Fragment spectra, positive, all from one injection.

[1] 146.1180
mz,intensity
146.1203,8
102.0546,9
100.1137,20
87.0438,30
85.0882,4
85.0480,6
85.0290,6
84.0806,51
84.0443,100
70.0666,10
Composition C7H16NO2+; not identified further. Class: Carboxylic acids and derivatives. Estimated probability 1.00. Retention time: 0.3 min.
Assigned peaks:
  84.0443 = C4H6NO+ (C3H10O lost)
  84.0806 = C5H10N+ (C2H6O2 lost)
  87.0438 = C4H7O2+ (C3H9N lost)
  102.0546 = C4H8NO2+ (C3H8 lost)

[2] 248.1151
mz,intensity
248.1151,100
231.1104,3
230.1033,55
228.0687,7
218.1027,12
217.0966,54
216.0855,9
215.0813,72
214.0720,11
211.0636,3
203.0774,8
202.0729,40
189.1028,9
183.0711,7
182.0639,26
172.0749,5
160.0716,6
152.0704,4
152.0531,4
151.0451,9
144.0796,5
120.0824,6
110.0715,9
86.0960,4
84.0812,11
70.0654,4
Best ion formula, uncertain: C11H14N5O2+. Estimated probability 0.55. Retention time: 3.4 min.
Candidates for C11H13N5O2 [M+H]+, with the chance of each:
  0.13 CC(CO)c1cn2c3nc[nH]c3c(=O)n(C)c2n1 (in silico)
  0.87 none of these
Assigned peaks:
  70.0654 = C4H8N+
  84.0812 = C5H10N+
  110.0715 = C5H8N3+
  152.0704 = C8H10NO2+ (C3H4N4 lost)
  202.0729 = C9H8N5O+ (C2H6O lost)
  214.0720 = C10H8N5O+ (CH6O lost)
  215.0813 = C10H9N5O+•
  217.0966 = C10H11N5O+•
  230.1033 = C11H12N5O+ (H2O lost)
  248.1151 = precursor

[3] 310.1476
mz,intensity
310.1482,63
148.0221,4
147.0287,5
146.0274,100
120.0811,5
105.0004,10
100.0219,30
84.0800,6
Best ion formula, uncertain: C16H24NO3S+. Estimated probability 0.51. Retention time: 3.6 min.
Candidates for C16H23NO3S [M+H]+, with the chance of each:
  0.16 CCC(C)(C)c1ccc(OCC2NC(C(=O)O)CS2)cc1
  0.06 Cc1ccc(C(C)(C)C)c(OCC2NC(C(=O)O)CS2)c1
  0.78 none of these
Assigned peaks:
  84.0800 = C5H10N+
  100.0219 = C4H6NS+
  105.0004 = C3H5O2S+
  120.0811 = C8H10N+
  146.0274 = C5H8NO2S+
  148.0221 = C8H6NS+
  310.1482 = precursor

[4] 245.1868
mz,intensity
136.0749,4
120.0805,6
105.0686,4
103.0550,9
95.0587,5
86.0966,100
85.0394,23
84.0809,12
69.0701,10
C12H25N2O3+; most likely C12H24N2O3 as [M+H]+. No structure assigned. Class: Carboxylic acids and derivatives. Estimated probability 0.95. Retention time: 3.7 min.
Candidates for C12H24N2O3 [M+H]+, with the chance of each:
  0.07 H-Leu-Ile-OH, CCC(C)C(NC(=O)C(N)CC(C)C)C(=O)O
  0.05 Leucylleucine, CC(C)CC(N)C(=O)NC(CC(C)C)C(=O)O
  0.88 none of these
Assigned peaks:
  69.0701 = C5H9+
  84.0809 = C5H10N+
  85.0394 = C3H5N2O+
  86.0966 = C5H12N+
  103.0550 = C8H7+
  120.0805 = C8H10N+

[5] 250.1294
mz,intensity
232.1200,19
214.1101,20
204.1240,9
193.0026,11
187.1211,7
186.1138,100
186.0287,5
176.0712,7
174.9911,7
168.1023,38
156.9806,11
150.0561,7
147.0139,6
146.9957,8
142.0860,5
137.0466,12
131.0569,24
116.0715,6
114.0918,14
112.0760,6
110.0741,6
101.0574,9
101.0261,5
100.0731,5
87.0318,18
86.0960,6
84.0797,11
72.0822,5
C10H20NO6+; most likely C10H19NO6 as [M+H]+. No structure assigned. Class: Carboxylic acids and derivatives. Estimated probability 0.94. Retention time: 0.5 min.
Candidates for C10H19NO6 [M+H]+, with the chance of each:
  0.10 CC(C)C(NCC(=O)C(O)C(O)CO)C(=O)O
  0.06 CC(C)C(NCC1(O)OCC(O)C1O)C(=O)O (in silico)
  0.03 CC(C)C(NC(C=O)C(O)C(O)CO)C(=O)O (in silico)
  0.81 none of these
Assigned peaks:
  86.0960 = C5H12N+
  112.0760 = C6H10NO+
  114.0918 = C6H12NO+
  116.0715 = C5H10NO2+
  137.0466 = C7H7NO2+•
  142.0860 = C7H12NO2+
  150.0561 = C8H8NO2+
  168.1023 = C9H14NO2+ (CH6O4 lost)
  186.1138 = C9H16NO3+ (CH2O2 + H2O lost)
  204.1240 = C9H18NO4+ (CH2O2 lost)

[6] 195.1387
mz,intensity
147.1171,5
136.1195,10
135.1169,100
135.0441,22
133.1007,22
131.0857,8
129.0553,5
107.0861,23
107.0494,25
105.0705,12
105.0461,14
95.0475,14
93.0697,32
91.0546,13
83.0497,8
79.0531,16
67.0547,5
Composition C12H19O2+; not identified further. Estimated probability 1.00. Retention time: 4.0 min.
Candidates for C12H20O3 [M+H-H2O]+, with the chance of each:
  0.19 CC(=O)OC1CC(C(C)(C)O)CC=C1C
  0.13 (2-hydroxy-2-methyl-5-prop-1-en-2-ylcyclohexyl) acetate, C=C(C)C1CCC(C)(O)C(OC(C)=O)C1
  0.68 none of these
Assigned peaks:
  67.0547 = C5H7+
  83.0497 = C5H7O+
  91.0546 = C7H7+
  93.0697 = C7H9+
  105.0705 = C8H9+ (C4H10O2 lost)
  107.0494 = C7H7O+ (C5H12O lost)
  107.0861 = C8H11+ (C4H8O2 lost)
  131.0857 = C10H11+ (C2H8O2 lost)
  133.1007 = C10H13+ (C2H6O2 lost)
  135.1169 = C10H15+ (C2H4O2 lost)
  147.1171 = C11H15+ (CH4O2 lost)

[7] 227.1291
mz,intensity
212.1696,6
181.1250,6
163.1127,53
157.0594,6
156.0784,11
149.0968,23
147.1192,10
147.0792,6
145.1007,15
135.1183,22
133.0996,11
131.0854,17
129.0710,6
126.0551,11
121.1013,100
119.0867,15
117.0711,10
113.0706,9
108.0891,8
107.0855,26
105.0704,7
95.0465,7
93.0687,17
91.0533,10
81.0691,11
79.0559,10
C12H19O4+; most likely C12H18O4 as [M+H]+. No structure assigned. Estimated probability 0.91. Retention time: 3.9 min.
Candidates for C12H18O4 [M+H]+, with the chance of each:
  0.16 12-hydroxyjasmonic acid, O=C(O)CC1CCC(=O)C1CC=CCCO
  0.10 5-[4-(5-oxooxolan-2-yl)butyl]oxolan-2-one, O=C1CCC(CCCCC2CCC(=O)O2)O1
  0.03 3-(2-oxo-1-oxaspiro[4.5]decan-4-yl)propanoic acid, O=C(O)CCC1CC(=O)OC12CCCCC2
  0.71 none of these
Assigned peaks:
  81.0691 = C6H9+
  91.0533 = C7H7+
  105.0704 = C8H9+
  107.0855 = C8H11+
  117.0711 = C9H9+
  119.0867 = C9H11+
  121.1013 = C9H13+
  129.0710 = C10H9+ (C2H10O4 lost)
  131.0854 = C10H11+ (C2H8O4 lost)
  145.1007 = C11H13+ (CH6O4 lost)
  149.0968 = C10H13O+ (C2H6O3 lost)
  163.1127 = C11H15O+ (CH2O2 + H2O lost)

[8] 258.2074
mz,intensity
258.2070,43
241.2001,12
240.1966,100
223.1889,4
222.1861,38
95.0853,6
C14H28NO3+; most likely C14H27NO3 as [M+H]+. No structure assigned. Estimated probability 0.94. Retention time: 3.9 min.
Candidates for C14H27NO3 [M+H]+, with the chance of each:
  0.21 CC1NC(CCCCCCCC(=O)O)CCC1O
  0.79 none of these
Assigned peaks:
  95.0853 = C7H11+
  222.1861 = C14H24NO+ (2 H2O lost)
  240.1966 = C14H26NO2+ (H2O lost)
  258.2070 = precursor

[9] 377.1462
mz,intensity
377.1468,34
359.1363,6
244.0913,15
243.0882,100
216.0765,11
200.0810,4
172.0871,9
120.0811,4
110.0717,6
Level 3: C17H20N4O6 | [M+H]+ | Riboflavin or isomer | Cc1cc2nc3c(=O)[nH]c(=O)nc-3n(CC(O)C(O)C(O)CO)c2cc1C. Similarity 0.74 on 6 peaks. Retention time: 3.8 min.
Assigned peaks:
  172.0871 = C10H10N3+
  200.0810 = C11H10N3O+
  359.1363 = C17H19N4O5+ (H2O lost)
  377.1468 = precursor

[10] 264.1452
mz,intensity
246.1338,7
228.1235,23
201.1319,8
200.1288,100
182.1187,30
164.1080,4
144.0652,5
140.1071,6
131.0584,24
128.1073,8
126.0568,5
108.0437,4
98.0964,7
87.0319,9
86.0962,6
C11H22NO6+; most likely C11H21NO6 as [M+H]+. No structure assigned. Estimated probability 0.99. Retention time: 0.7 min.
Candidates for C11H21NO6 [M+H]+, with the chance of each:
  0.19 CC(C)CC(NCC(=O)C(O)C(O)CO)C(=O)O
  0.16 CC(C)CC(NCC1(O)OCC(O)C1O)C(=O)O (in silico)
  0.65 none of these
Assigned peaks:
  86.0962 = C5H12N+
  98.0964 = C6H12N+
  108.0437 = C6H6NO+
  128.1073 = C7H14NO+
  140.1071 = C8H14NO+
  144.0652 = C6H10NO3+
  164.1080 = C10H14NO+
  182.1187 = C10H16NO2+ (CH6O4 lost)
  200.1288 = C10H18NO3+ (CH2O2 + H2O lost)
  228.1235 = C11H18NO4+ (2 H2O lost)
  246.1338 = C11H20NO5+ (H2O lost)

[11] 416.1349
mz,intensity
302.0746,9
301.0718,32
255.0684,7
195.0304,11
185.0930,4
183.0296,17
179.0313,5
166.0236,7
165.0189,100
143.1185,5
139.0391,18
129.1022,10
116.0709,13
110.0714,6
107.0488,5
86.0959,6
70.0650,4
C21H22NO8+; most likely C21H21NO8 as [M+H]+. No structure assigned. Class: Flavonoids. Estimated probability 0.95. Retention time: 3.8 min.
Assigned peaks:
  70.0650 = C4H8N+
  86.0959 = C5H12N+
  107.0488 = C7H7O+
  116.0709 = C5H10NO2+
  139.0391 = C7H7O3+
  165.0189 = C8H5O4+
  183.0296 = C8H7O5+
  301.0718 = C16H13O6+

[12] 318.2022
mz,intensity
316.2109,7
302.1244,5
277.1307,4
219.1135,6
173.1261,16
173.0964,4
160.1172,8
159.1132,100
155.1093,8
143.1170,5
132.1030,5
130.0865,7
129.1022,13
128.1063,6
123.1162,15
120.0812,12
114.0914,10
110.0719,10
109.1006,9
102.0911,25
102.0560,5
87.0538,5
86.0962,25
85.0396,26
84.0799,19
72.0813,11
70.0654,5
C14H28N3O5+; most likely C14H27N3O5 as [M+H]+. No structure assigned. Class: Carboxylic acids and derivatives. Estimated probability 0.94. Retention time: 3.7 min.
Candidates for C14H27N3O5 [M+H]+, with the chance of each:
  0.13 Ser-Val-Leu, CC(C)CC(NC(=O)C(NC(=O)C(N)CO)C(C)C)C(=O)O
  0.07 Ser-Val-Ile, CCC(C)C(NC(=O)C(NC(=O)C(N)CO)C(C)C)C(=O)O
  0.80 none of these
Assigned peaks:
  70.0654 = C4H8N+
  72.0813 = C4H10N+
  84.0799 = C5H10N+
  85.0396 = C3H5N2O+
  86.0962 = C5H12N+
  102.0560 = C4H8NO2+
  102.0911 = C5H12NO+
  109.1006 = C8H13+
  110.0719 = C5H8N3+
  114.0914 = C6H12NO+
  120.0812 = C8H10N+
  123.1162 = C9H15+
  128.1063 = C7H14NO+
  129.1022 = C6H13N2O+
  130.0865 = C6H12NO2+
  132.1030 = C6H14NO2+
  143.1170 = C7H15N2O+
  159.1132 = C7H15N2O2+
  173.0964 = C12H13O+
  219.1135 = C12H15N2O2+ (C2H13NO3 lost)

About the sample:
Sample origin: Rattus norvegicus
Acquired on: impact
Preparation in this study: Cecal contents weighed and extracted with added solvent in deep-well plate; C18 reversed-phase UHPLC, Bruker maXis Impact, positive mode LC-MS/MS.
Material: cecal content
Method: C18 reversed-phase UHPLC, positive mode, Bruker maXis Impact
